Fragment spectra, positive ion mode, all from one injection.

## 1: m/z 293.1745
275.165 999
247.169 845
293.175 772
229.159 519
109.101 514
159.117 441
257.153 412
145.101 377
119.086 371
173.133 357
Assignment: The ion is C17H25O4+. Elutes at 9.0 min.
Peaks:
- 109.101: C8H13+
- 119.086: C9H11+
- 159.117: C12H15+
- 173.133: C13H17+
- 229.159: C16H21O+ (CH2O2 + H2O lost)
- 247.169: C16H23O2+ (CH2O2 lost)
- 275.165: C17H23O3+ (H2O lost)
- 293.175: C17H25O4+ (precursor)

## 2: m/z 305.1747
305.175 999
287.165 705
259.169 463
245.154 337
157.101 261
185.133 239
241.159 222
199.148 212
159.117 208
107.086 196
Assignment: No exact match. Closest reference: parthenolide, C=C1C(=O)OC2C1CCC(C)=CCCC1(C)OC21 ([M+H]+ 249.1485), shifted by +56.0262 (+C3H4O). Formula C18H24O4, [M+H]+. The formula is firmer than the structure. Elutes at 9.0 min.
Peaks:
- 107.086: C8H11+
- 159.117: C12H15+
- 185.133: C14H17+
- 241.159: C17H21O+ (CH2O2 + H2O lost)
- 245.154: C16H21O2+ (C2H4O2 lost)
- 259.169: C17H23O2+ (CH2O2 lost)
- 287.165: C18H23O3+ (H2O lost)
- 305.175: C18H25O4+ (precursor)

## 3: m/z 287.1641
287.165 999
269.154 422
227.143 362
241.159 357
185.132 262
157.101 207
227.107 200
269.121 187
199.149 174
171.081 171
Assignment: The ion is C18H23O3+. Elutes at 9.0 min.
Peaks:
- 171.081: C12H11O+
- 185.132: C14H17+
- 199.149: C15H19+ (C3H4O3 lost)
- 227.107: C15H15O2+ (C3H8O lost)
- 227.143: C16H19O+ (C2H4O2 lost)
- 241.159: C17H21O+ (CH2O2 lost)
- 269.154: C18H21O2+ (H2O lost)
- 287.165: C18H23O3+ (precursor)

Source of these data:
Source given for the study: environmental samples
Acquired on: Q Exactive
Preparation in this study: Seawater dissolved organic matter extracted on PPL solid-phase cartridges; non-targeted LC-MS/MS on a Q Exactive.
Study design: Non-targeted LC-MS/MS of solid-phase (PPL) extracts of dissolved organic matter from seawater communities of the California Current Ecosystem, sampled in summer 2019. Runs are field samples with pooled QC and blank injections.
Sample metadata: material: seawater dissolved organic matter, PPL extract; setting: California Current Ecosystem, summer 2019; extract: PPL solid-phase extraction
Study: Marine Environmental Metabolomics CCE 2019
